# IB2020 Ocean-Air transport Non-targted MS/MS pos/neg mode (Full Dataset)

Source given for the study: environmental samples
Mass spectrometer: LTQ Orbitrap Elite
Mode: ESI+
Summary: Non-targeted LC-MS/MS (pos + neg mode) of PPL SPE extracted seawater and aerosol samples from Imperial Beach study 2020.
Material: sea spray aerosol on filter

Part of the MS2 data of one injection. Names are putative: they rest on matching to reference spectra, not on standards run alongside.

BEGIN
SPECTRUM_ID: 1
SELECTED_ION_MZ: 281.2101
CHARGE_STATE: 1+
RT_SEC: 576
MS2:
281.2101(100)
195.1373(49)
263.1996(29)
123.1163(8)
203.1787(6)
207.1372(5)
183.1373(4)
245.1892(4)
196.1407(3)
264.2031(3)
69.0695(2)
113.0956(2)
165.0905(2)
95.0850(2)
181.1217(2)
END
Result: Composition C17H29O3+; not identified further. Confidence 1.00.
Assigned peaks: 281.2101 C17H29O3+ (precursor); 263.1996 C17H27O2+ (H2O lost); 245.1892 C17H25O+ (2 H2O lost); 207.1372 C13H19O2+ (C4H10O lost); 203.1787 C15H23+ (C2H6O3 lost); 195.1373 C12H19O2+ (C5H10O lost); 183.1373 C11H19O2+ (C6H10O lost); 181.1217 C11H17O2+; 165.0905 C10H13O2+; 123.1163 C9H15+; 113.0956 C7H13O+; 95.0850 C7H11+; 69.0695 C5H9+

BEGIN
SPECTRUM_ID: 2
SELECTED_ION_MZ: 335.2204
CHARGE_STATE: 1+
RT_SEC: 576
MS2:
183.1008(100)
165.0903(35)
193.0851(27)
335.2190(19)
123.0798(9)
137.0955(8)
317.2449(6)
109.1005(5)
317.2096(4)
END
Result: Composition C20H31O4+; not identified further. Confidence 0.99.
Assigned peaks: 335.2190 C20H31O4+ (precursor); 317.2096 C20H29O3+ (H2O lost); 193.0851 C11H13O3+; 183.1008 C10H15O3+; 165.0903 C10H13O2+; 137.0955 C9H13O+; 123.0798 C8H11O+; 109.1005 C8H13+

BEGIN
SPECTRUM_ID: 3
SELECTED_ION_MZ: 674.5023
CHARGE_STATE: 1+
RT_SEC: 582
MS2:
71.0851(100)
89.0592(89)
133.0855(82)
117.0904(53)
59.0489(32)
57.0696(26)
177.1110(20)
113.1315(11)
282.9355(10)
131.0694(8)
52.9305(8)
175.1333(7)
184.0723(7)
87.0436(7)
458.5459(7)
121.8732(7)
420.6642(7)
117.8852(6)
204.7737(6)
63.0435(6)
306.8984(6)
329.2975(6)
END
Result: Ion C33H72NO12+, likely [M+NH4]+ of C33H68O12; structure open. Class: Organooxygen compounds. Confidence 0.94.
Assigned peaks: 177.1110 C8H17O4+; 133.0855 C6H13O3+; 131.0694 C6H11O3+; 117.0904 C6H13O2+; 113.1315 C8H17+; 89.0592 C4H9O2+; 87.0436 C4H7O2+; 71.0851 C5H11+; 63.0435 C2H7O2+; 59.0489 C3H7O+; 57.0696 C4H9+
Structure candidates for C33H68O12 [M+NH4]+, most likely first: CCCCCCCCOCC(C)OCC(C)OCC(C)OCCOCCOCCOCCOCCOCCOCCOCCO (in silico) 21%; CCCCCCCCCCCOCCOCCOCCOCCOCCOCCOCCOCCOCCOCCOCCO 4%; none of these 75%

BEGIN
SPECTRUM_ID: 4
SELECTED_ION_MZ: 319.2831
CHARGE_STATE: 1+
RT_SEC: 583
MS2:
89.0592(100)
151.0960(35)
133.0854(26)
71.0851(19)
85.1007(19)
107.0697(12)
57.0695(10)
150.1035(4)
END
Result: [M+H]+, C18H38O4, C(CC)CCCCCCCCCOCCOCCOCCO, Triethylene Glycol Monododecyl Ether [level 2] The spectrum does not place double bonds or branches.
Assigned peaks: 151.0960 C6H15O4+; 107.0697 C4H11O3+; 85.1007 C6H13+; 71.0851 C5H11+; 57.0695 C4H9+

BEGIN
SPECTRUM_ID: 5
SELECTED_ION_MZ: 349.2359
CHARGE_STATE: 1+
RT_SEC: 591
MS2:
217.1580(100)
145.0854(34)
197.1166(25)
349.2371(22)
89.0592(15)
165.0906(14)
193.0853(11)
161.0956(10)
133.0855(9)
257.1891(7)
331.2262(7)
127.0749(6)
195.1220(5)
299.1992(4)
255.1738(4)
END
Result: Composition C21H33O4+; not identified further. Class: Prenol lipids. Confidence 1.00.
Assigned peaks: 349.2371 C21H33O4+ (precursor); 331.2262 C21H31O3+ (H2O lost); 299.1992 C20H27O2+ (CH6O2 lost); 257.1891 C18H25O+ (C3H8O3 lost); 255.1738 C18H23O+ (C3H10O3 lost); 217.1580 C15H21O+; 197.1166 C11H17O3+; 193.0853 C11H13O3+; 165.0906 C10H13O2+; 161.0956 C11H13O+; 145.0854 C7H13O3+; 127.0749 C7H11O2+

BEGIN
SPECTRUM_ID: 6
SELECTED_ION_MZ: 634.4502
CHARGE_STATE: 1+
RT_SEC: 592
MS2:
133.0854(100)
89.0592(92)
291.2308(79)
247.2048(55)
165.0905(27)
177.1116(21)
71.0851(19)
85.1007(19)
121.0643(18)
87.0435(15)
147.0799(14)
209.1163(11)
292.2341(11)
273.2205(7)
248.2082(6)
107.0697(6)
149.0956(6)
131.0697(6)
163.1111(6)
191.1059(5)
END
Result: Nonoxynol-9, C33H60O10, [M+NH4]+, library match (level 2). SMILES CCCCCCCCCc1ccc(OCCOCCOCCOCCOCCOCCOCCOCCOCCO)cc1.
Assigned peaks: 291.2308 C19H31O2+ (piece *CCOCCOc1ccc(CCCCCCCCC)cc1); 273.2205 C19H29O+; 247.2048 C17H27O+ (piece *CCOc1ccc(CCCCCCCCC)cc1); 209.1163 C12H17O3+; 191.1059 C12H15O2+; 177.1116 C8H17O4+ (piece *CCOCCOCCOCCO); 165.0905 C10H13O2+; 163.1111 C11H15O+; 149.0956 C10H13O+; 147.0799 C10H11O+; 133.0854 C6H13O3+ (piece *CCOCCOCCO); 131.0697 C6H11O3+; 121.0643 C8H9O+; 107.0697 C4H11O3+ (piece *OCCOCCO); 89.0592 C4H9O2+ (piece *CCOCCO); 87.0435 C4H7O2+; 85.1007 C6H13+ (piece *CCCCCC); 71.0851 C5H11+ (piece *CCCCC)

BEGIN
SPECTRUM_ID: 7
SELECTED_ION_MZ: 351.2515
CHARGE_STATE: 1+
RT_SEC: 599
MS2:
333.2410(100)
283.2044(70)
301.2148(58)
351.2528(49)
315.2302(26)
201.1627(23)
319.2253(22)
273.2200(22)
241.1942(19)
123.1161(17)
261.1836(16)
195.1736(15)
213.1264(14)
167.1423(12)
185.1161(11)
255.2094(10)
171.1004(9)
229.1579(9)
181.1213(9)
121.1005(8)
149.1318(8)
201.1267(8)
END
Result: Composition C21H35O4+; not identified further. Confidence 1.00.
Assigned peaks: 351.2528 C21H35O4+ (precursor); 333.2410 C21H33O3+ (H2O lost); 319.2253 C20H31O3+ (CH4O lost); 315.2302 C21H31O2+ (2 H2O lost); 301.2148 C20H29O2+ (CH6O2 lost); 283.2044 C20H27O+ (CH8O3 lost); 273.2200 C19H29O+ (C2H6O3 lost); 261.1836 C17H25O2+ (C4H10O2 lost); 255.2094 C19H27+ (C2H8O4 lost); 241.1942 C18H25+; 201.1627 C15H21+; 195.1736 C13H23O+; 185.1161 C10H17O3+; 181.1213 C11H17O2+; 171.1004 C9H15O3+; 167.1423 C11H19O+; 149.1318 C11H17+; 123.1161 C9H15+; 121.1005 C9H13+

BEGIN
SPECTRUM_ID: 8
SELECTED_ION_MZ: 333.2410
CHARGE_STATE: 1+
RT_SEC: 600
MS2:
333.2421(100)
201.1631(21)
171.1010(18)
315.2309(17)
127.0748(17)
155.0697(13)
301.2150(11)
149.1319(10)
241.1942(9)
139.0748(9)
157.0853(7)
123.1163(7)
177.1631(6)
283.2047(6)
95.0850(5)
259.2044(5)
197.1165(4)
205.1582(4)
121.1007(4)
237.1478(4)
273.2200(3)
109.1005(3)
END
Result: Composition C21H33O3+; not identified further. Confidence 1.00.
Assigned peaks: 333.2421 C21H33O3+ (precursor); 315.2309 C21H31O2+ (H2O lost); 301.2150 C20H29O2+ (CH4O lost); 283.2047 C20H27O+ (CH6O2 lost); 273.2200 C19H29O+ (C2H4O2 lost); 259.2044 C18H27O+ (C3H6O2 lost); 241.1942 C18H25+ (C3H8O3 lost); 237.1478 C14H21O3+ (C7H12 lost); 205.1582 C14H21O+; 201.1631 C15H21+; 197.1165 C11H17O3+; 177.1631 C13H21+; 171.1010 C9H15O3+; 157.0853 C8H13O3+; 155.0697 C8H11O3+; 149.1319 C11H17+; 139.0748 C8H11O2+; 127.0748 C7H11O2+; 123.1163 C9H15+; 121.1007 C9H13+; 109.1005 C8H13+; 95.0850 C7H11+

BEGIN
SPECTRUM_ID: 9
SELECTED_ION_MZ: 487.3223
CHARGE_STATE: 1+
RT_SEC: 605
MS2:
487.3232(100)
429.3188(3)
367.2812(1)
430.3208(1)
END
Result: Composition C24H48NaO8+; not identified further. Confidence 0.96.
Assigned peaks: 487.3232 C24H48NaO8+ (precursor); 429.3188 C24H45O6+ (H3NaO2 lost); 367.2812 C20H40NaO4+

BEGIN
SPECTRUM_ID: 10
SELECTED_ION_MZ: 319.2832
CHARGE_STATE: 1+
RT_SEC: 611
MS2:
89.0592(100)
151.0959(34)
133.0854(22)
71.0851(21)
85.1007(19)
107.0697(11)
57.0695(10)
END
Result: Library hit: Triethylene Glycol Monododecyl Ether; C18H38O4; [M+H]+; CCCCCCCCCCCCOCCOCCOCCO. Chain, branch and double-bond positions are not determined.
Assigned peaks: 151.0959 C6H15O4+; 107.0697 C4H11O3+; 85.1007 C6H13+; 71.0851 C5H11+; 57.0695 C4H9+

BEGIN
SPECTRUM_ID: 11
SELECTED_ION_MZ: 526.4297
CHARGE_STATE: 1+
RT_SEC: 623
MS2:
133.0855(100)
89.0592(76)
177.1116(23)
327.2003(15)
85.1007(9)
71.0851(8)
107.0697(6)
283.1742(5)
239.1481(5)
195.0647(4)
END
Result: Ion C27H60NO8+, likely [M+NH4]+ of C27H56O8; structure open. Confidence 0.98.
Assigned peaks: 327.2003 C14H31O8+; 283.1742 C12H27O7+; 239.1481 C10H23O6+; 107.0697 C4H11O3+; 85.1007 C6H13+; 71.0851 C5H11+
Structure candidates for C27H56O8 [M+NH4]+, most likely first: CCCCCCCCCCCCCOCCOCCOCCOCCOCCOCCOCCO 19%; CCCCCCCCCCCC(C)OCCOCCOCCOCCOCCOCCOCCO (in silico) 10%; none of these 71%

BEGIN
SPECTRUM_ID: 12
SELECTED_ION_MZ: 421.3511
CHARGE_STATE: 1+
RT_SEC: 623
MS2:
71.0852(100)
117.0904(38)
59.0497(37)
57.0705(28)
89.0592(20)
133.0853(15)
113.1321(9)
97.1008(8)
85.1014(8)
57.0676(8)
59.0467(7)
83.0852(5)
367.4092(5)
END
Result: Ion C23H49O6+, likely [M+H]+ of C23H48O6; structure open. Confidence 0.98.
Assigned peaks: 117.0904 C6H13O2+; 113.1321 C8H17+; 97.1008 C7H13+; 85.1014 C6H13+; 83.0852 C6H11+; 71.0852 C5H11+; 59.0497 C3H7O+; 57.0705 C4H9+
Structure candidates for C23H48O6 [M+H]+, most likely first: CCCCCCCCOCC(C)OCC(C)OCC(C)OCC(C)OCC(C)O (in silico) 6%; CCCCCCCCOC(C)COC(C)COC(C)COC(C)COC(C)CO 5%; CCCCC(CC)COCC(C)OCC(C)OCC(C)OCC(C)OCC(C)O (in silico) 4%; none of these 85%

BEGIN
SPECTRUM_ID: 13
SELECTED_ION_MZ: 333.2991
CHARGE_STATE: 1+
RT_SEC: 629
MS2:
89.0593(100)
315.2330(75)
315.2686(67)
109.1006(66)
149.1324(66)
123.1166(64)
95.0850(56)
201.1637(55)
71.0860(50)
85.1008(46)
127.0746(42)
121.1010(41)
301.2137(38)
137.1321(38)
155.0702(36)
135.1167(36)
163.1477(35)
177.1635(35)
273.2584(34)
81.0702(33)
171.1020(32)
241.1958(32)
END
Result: Ion C19H41O4+, likely [M+H]+ of C19H40O4; structure open. Confidence 0.93.
Assigned peaks: 177.1635 C13H21+; 163.1477 C12H19+; 149.1324 C11H17+; 137.1321 C10H17+; 135.1167 C10H15+; 127.0746 C7H11O2+; 123.1166 C9H15+; 121.1010 C9H13+; 109.1006 C8H13+; 95.0850 C7H11+; 85.1008 C6H13+; 81.0702 C6H9+; 71.0860 C5H11+
Structure candidates for C19H40O4 [M+H]+, most likely first: 2-[2-(2-tridecoxyethoxy)ethoxy]ethanol, CCCCCCCCCCCCCOCCOCCOCCO 26%; none of these 74%

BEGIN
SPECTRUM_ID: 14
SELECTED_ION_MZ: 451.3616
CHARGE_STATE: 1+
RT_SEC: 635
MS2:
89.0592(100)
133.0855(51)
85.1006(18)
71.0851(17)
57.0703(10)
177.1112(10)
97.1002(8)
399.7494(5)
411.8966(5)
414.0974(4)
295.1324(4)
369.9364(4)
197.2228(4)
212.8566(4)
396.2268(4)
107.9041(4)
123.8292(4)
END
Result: Ion C24H51O7+, likely [M+H]+ of C24H50O7; structure open. Confidence 0.93.
Assigned peaks: 97.1002 C7H13+; 85.1006 C6H13+; 71.0851 C5H11+; 57.0703 C4H9+
Structure candidates for C24H50O7 [M+H]+, most likely first: Hexaethylene glycol monododecyl ether, CCCCCCCCCCCCOCCOCCOCCOCCOCCOCCO 30%; none of these 70%

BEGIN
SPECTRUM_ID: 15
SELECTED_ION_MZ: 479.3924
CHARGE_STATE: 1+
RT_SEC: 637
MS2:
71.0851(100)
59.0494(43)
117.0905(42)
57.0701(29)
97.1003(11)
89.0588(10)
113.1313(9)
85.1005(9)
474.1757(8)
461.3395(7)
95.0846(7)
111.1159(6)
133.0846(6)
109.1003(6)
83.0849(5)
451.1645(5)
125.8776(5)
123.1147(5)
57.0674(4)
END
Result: Ion C26H55O7+, likely [M+H]+ of C26H54O7; structure open. Class: Organooxygen compounds. Confidence 0.91.
Assigned peaks: 117.0905 C6H13O2+; 113.1313 C8H17+; 111.1159 C8H15+; 109.1003 C8H13+; 97.1003 C7H13+; 95.0846 C7H11+; 85.1005 C6H13+; 83.0849 C6H11+; 71.0851 C5H11+; 59.0494 C3H7O+; 57.0701 C4H9+
Structure candidates for C26H54O7 [M+H]+, most likely first: CCCCCCCCOCC(C)OCC(C)OCC(C)OCC(C)OCC(C)OCC(C)O (in silico) 16%; CCCCCCCCOC(C)COC(C)COC(C)COC(C)COC(C)COC(C)CO 10%; none of these 74%

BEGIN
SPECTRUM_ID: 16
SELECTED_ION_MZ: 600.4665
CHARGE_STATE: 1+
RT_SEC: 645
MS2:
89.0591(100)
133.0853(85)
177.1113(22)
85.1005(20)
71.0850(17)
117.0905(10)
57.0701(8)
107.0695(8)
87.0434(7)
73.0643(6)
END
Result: Level 2: Polidocanol | C30H62O10 | [M+NH4]+ | CCCCCCCCCCCCOCCOCCOCCOCCOCCOCCOCCOCCOCCO The spectrum does not place double bonds or branches.
Assigned peaks: 177.1113 C8H17O4+; 133.0853 C6H13O3+; 117.0905 C6H13O2+; 107.0695 C4H11O3+; 89.0591 C4H9O2+; 87.0434 C4H7O2+; 85.1005 C6H13+; 73.0643 C4H9O+; 71.0850 C5H11+; 57.0701 C4H9+

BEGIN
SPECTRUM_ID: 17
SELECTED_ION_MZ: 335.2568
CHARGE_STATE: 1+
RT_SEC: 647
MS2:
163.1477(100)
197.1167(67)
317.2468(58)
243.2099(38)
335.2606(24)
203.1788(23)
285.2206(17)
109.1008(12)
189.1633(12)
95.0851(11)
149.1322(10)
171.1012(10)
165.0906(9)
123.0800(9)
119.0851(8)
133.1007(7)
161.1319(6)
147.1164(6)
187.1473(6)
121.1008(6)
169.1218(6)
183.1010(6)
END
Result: Level 3: related to the [M+H]+ ion of Grindelic acid, CC1=CCC2C(C)(C)CCCC2(C)C12CCC(C)(CC(=O)O)O2, with +CH2 (+14.0157 Da). Ion C21H35O3+, neutral C21H34O3. Suggests one more CH2 (methylated form or homolog). The link is tentative.
Assigned peaks: 335.2606 C21H35O3+ (precursor); 317.2468 C21H33O2+ (H2O lost); 285.2206 C20H29O+ (CH6O2 lost); 243.2099 C18H27+ (C3H8O3 lost); 203.1788 C15H23+; 197.1167 C11H17O3+; 189.1633 C14H21+; 187.1473 C14H19+; 183.1010 C10H15O3+; 171.1012 C9H15O3+; 169.1218 C10H17O2+; 163.1477 C12H19+; 161.1319 C12H17+; 149.1322 C11H17+; 147.1164 C11H15+; 133.1007 C10H13+; 121.1008 C9H13+; 119.0851 C9H11+; 109.1008 C8H13+; 95.0851 C7H11+

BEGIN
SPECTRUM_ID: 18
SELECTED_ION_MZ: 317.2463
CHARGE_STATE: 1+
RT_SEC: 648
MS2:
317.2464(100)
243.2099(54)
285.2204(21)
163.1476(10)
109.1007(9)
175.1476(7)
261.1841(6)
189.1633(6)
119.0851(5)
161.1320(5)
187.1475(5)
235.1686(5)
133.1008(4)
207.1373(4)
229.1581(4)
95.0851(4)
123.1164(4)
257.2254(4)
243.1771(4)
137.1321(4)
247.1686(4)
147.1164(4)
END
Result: Composition C21H33O2+; not identified further. Confidence 1.00. Possibly an in-source product of 17.
Assigned peaks: 317.2464 C21H33O2+ (precursor); 285.2204 C20H29O+ (CH4O lost); 261.1841 C17H25O2+ (C4H8 lost); 257.2254 C19H29+ (C2H4O2 lost); 247.1686 C16H23O2+ (C5H10 lost); 243.2099 C18H27+ (C3H6O2 lost); 235.1686 C15H23O2+ (C6H10 lost); 229.1581 C16H21O+ (C5H12O lost); 207.1373 C13H19O2+; 189.1633 C14H21+; 187.1475 C14H19+; 175.1476 C13H19+; 163.1476 C12H19+; 161.1320 C12H17+; 147.1164 C11H15+; 137.1321 C10H17+; 133.1008 C10H13+; 123.1164 C9H15+; 119.0851 C9H11+; 109.1007 C8H13+; 95.0851 C7H11+

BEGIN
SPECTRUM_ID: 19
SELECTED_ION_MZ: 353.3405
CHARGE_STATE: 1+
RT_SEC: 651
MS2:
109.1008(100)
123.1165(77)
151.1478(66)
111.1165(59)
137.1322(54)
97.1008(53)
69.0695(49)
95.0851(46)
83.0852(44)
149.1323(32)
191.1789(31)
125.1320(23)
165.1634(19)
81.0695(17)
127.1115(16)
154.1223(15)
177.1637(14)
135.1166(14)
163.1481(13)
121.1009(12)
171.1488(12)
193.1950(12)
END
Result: Ion C23H45O2+, likely [M+H]+ of C23H44O2; structure open. Confidence 0.91.
Assigned peaks: 193.1950 C14H25+; 191.1789 C14H23+; 177.1637 C13H21+; 165.1634 C12H21+; 163.1481 C12H19+; 151.1478 C11H19+; 149.1323 C11H17+; 137.1322 C10H17+; 135.1166 C10H15+; 127.1115 C8H15O+; 125.1320 C9H17+; 123.1165 C9H15+; 121.1009 C9H13+; 111.1165 C8H15+; 109.1008 C8H13+; 97.1008 C7H13+; 95.0851 C7H11+; 83.0852 C6H11+; 81.0695 C6H9+; 69.0695 C5H9+

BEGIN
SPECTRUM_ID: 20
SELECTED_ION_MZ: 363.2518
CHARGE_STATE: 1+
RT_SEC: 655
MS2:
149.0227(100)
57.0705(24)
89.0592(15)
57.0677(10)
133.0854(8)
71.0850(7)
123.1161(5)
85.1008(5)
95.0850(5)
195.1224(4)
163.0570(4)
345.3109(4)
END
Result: Ion C22H35O4+, likely [M+H]+ of C22H34O4; structure open. Class: Benzene and substituted derivatives. Confidence 0.95.
Assigned peaks: 149.0227 C8H5O3+; 123.1161 C9H15+; 95.0850 C7H11+; 85.1008 C6H13+; 71.0850 C5H11+; 57.0705 C4H9+
Structure candidates for C22H34O4 [M+H]+, most likely first: Diisoheptyl phthalate, CC(C)CCCCOC(=O)c1ccccc1C(=O)OCCCCC(C)C 20%; Diheptyl phthalate, CCCCCCCOC(=O)c1ccccc1C(=O)OCCCCCCC 20%; bis(2,4-dimethylpentan-3-yl) benzene-1,2-dicarboxylate, CC(C)C(OC(=O)c1ccccc1C(=O)OC(C(C)C)C(C)C)C(C)C 5%; none of these 55%
